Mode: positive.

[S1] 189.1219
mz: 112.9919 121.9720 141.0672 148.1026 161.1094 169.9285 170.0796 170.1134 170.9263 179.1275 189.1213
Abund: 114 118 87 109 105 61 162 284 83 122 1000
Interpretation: Not annotated. It comes off at 568 s.

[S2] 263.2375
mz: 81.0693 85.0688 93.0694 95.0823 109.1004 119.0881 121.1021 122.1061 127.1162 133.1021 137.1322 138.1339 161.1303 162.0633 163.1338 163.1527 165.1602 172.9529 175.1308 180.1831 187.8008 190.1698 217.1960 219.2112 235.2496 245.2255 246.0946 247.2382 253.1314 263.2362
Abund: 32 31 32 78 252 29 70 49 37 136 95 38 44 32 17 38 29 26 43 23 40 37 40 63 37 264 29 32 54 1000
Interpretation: The ion is C18H31O+. Estimated probability 1.00. It comes off at 572 s.

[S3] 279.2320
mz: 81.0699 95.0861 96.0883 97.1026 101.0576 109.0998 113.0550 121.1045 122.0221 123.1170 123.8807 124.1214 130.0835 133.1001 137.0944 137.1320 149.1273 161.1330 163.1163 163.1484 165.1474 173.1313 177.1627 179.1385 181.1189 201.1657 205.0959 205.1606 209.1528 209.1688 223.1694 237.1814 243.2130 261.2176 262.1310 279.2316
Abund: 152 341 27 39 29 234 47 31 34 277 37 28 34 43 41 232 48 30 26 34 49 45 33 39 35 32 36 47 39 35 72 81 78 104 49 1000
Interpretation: Assigned ions: 243.2130 C18H27+, 223.1694 C14H23O2+, 137.1320 C10H17+, 123.1170 C9H15+, 95.0861 C7H11+, 81.0699 C6H9+. The ion is C18H31O2+. Likely class: Fatty Acyls. Possibly formed in the source. Estimated probability 1.00. It comes off at 539 s.

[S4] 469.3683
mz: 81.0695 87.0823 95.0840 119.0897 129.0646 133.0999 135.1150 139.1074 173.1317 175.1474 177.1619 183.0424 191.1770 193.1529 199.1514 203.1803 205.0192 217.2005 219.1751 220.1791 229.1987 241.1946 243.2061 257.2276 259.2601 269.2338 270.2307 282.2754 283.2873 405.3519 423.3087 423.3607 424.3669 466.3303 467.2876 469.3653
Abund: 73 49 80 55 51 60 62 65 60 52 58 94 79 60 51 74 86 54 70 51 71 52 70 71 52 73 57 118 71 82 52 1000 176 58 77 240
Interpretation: The ion is C31H49O3+. Estimated probability 0.94. It comes off at 577 s.

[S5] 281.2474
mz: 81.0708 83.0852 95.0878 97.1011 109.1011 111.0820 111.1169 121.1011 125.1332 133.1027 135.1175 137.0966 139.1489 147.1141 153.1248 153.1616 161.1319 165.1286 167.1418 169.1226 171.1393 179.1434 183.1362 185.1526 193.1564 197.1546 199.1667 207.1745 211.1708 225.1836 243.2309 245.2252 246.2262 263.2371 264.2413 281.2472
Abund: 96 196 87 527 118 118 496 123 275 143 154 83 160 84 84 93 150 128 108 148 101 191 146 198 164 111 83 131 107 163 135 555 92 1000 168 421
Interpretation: Peaks explained: 263.2371 C18H31O+, 245.2252 C18H29+, 97.1011 C7H13+. The ion is C18H33O2+. Likely class: Fatty Acyls. Estimated probability 1.00. It comes off at 571 s.

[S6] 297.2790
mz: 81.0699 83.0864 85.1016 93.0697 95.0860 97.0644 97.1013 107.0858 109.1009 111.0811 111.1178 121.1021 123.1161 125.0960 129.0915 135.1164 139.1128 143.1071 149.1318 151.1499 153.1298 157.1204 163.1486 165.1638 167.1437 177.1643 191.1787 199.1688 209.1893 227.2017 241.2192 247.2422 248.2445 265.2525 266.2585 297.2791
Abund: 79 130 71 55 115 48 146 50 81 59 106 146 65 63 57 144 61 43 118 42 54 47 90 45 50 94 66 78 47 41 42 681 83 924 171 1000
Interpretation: The ion is C19H37O2+. Estimated probability 1.00. It comes off at 578 s.

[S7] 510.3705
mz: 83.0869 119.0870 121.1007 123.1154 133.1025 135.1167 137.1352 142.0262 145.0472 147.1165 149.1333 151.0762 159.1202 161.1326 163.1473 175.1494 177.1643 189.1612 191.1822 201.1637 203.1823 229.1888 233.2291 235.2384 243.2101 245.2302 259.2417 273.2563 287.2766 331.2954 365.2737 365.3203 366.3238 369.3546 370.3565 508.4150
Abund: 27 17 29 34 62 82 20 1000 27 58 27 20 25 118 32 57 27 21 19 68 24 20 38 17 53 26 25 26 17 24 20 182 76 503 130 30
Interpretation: Neutral losses: C2H8NO4P (phosphoethanolamine) to 369.3546. [M+H]+ of C29H52NO4P; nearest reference CC(C)CCCC(C)C1CCC2C3CC=C4CC(OP(=O)(O)OCCN)CCC4(C)C3CCC12C, or a close isomer. It comes off at 544 s.

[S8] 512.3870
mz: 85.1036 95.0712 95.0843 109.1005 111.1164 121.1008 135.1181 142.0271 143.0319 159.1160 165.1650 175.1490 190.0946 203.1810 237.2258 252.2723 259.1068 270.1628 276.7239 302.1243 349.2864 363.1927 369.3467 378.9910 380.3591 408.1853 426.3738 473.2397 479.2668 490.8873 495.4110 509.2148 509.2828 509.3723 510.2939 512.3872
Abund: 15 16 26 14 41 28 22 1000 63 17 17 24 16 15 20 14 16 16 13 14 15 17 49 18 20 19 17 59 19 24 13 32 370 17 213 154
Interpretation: Unassigned. It comes off at 558 s.

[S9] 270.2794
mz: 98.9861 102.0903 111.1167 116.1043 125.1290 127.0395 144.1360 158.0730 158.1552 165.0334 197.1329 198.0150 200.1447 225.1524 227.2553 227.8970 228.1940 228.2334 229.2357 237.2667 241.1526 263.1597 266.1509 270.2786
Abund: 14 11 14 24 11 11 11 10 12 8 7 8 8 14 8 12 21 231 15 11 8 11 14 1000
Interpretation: Ion C17H36NO+, likely [M+H]+ of C17H35NO; structure open. Estimated probability 0.97. It comes off at 568 s.
Possible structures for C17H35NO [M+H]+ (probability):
N-dodecylpentanamide, CCCCCCCCCCCCNC(=O)CCCC (0.10)
N-propyltetradecanamide, CCCCCCCCCCCCCC(=O)NCCC (0.03)
other (0.87)

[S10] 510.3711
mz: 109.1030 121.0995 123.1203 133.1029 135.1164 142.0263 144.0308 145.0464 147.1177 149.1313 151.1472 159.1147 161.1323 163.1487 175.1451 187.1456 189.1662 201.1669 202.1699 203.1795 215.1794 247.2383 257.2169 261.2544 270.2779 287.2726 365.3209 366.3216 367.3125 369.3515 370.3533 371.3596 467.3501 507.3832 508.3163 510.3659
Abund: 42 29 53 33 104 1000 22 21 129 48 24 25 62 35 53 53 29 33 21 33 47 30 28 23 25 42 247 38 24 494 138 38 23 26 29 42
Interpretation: Level 3: C29H52NO4P | [M+H]+ | C1=C2CC(OP(=O)(O)OCCN)CCC2(C)C2CCC3(C)C(C(C)CCCC(C)C)CCC3C2C1 or isomer. It comes off at 545 s.

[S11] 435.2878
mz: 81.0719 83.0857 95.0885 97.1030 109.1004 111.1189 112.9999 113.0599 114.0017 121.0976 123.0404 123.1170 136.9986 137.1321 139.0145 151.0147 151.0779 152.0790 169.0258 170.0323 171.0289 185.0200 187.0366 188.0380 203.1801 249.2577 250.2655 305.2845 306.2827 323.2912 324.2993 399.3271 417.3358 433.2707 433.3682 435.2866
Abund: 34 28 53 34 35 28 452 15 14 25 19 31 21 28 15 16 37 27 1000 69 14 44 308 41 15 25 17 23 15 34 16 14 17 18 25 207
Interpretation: Unassigned. It comes off at 543 s.

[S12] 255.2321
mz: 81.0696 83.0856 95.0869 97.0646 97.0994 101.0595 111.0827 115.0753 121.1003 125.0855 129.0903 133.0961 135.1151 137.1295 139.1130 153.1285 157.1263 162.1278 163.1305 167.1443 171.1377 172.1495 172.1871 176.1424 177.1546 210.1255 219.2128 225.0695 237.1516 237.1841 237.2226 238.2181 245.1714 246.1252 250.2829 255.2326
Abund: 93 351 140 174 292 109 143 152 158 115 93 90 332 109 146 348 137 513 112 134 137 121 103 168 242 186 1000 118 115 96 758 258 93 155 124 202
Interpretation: The ion is C16H31O2+. Estimated probability 1.00. It comes off at 553 s.

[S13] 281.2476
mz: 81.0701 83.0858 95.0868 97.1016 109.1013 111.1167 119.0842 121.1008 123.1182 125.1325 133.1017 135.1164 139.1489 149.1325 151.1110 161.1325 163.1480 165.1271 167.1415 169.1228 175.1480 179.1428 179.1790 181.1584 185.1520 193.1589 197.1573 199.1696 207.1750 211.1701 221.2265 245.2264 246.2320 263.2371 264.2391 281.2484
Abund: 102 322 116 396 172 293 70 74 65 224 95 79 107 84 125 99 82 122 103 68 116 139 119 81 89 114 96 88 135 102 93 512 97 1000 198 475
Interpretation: Fragments: 263.2371 C18H31O+, 245.2264 C18H29+, 125.1325 C9H17+, 111.1167 C8H15+, 97.1016 C7H13+, 83.0858 C6H11+. The ion is C18H33O2+. Likely class: Fatty Acyls. Estimated probability 1.00. It comes off at 574 s.

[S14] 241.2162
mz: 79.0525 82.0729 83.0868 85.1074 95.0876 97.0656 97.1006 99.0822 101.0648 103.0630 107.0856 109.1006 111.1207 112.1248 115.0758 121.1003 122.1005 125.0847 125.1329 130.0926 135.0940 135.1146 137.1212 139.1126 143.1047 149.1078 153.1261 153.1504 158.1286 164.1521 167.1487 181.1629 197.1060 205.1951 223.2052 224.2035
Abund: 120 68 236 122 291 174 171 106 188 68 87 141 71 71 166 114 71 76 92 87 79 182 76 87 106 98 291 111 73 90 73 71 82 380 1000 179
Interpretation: The ion is C15H29O2+. Estimated probability 0.99. It comes off at 541 s.

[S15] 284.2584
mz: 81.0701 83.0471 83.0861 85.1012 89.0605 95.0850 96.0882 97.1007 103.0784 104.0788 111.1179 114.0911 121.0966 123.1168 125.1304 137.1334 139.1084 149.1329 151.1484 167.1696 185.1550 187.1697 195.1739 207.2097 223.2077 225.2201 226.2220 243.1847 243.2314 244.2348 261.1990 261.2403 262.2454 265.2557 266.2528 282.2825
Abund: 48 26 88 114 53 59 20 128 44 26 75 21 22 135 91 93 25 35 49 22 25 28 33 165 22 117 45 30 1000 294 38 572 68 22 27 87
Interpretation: Fragment formulas: 243.2314 C15H31O2+, 207.2097 C15H27+, 123.1168 C9H15+, 97.1007 C7H13+. The ion is C17H34NO2+. Estimated probability 0.95. It comes off at 561 s.

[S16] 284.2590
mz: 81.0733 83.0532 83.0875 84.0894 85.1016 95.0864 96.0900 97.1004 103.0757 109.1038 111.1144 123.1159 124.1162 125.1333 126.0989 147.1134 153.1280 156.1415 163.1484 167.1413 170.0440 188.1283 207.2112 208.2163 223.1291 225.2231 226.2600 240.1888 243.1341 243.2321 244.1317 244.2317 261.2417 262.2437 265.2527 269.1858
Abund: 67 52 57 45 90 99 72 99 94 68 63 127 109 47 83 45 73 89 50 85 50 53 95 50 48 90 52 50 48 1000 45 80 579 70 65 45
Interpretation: The ion is C17H34NO2+. Estimated probability 0.95. It comes off at 566 s.

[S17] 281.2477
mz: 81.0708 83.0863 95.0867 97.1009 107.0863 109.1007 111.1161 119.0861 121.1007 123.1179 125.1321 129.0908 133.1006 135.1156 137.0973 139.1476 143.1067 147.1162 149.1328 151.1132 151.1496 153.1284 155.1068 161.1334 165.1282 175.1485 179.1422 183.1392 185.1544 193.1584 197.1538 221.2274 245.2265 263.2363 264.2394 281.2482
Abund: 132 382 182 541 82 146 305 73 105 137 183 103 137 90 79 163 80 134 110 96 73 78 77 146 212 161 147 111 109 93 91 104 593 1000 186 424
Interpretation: Peaks explained: 263.2363 C18H31O+, 245.2265 C18H29+, 165.1282 C11H17O+, 111.1161 C8H15+, 97.1009 C7H13+, 83.0863 C6H11+. The ion is C18H33O2+. Likely class: Fatty Acyls. Estimated probability 1.00. It comes off at 572 s.

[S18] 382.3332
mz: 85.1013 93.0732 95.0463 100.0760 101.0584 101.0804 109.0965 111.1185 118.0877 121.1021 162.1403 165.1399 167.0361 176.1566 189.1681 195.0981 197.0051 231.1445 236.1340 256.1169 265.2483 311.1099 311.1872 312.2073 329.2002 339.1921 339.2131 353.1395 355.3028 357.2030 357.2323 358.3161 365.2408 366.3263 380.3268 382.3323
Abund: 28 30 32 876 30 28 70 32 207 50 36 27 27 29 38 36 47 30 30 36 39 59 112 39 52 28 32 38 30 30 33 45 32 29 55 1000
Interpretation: Main product ions: 121.1021 C9H13+, 118.0877 C5H12NO2+, 100.0760 C5H10NO+. Ion C23H44NO3+, likely [M+H]+ of C23H43NO3; structure open. Likely class: Fatty Acyls. Estimated probability 0.98. It comes off at 557 s.

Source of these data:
Sample origin: Mus musculus
Acquired on: maXis
Material: cecum
Treatment: saline, Streptococcus
Data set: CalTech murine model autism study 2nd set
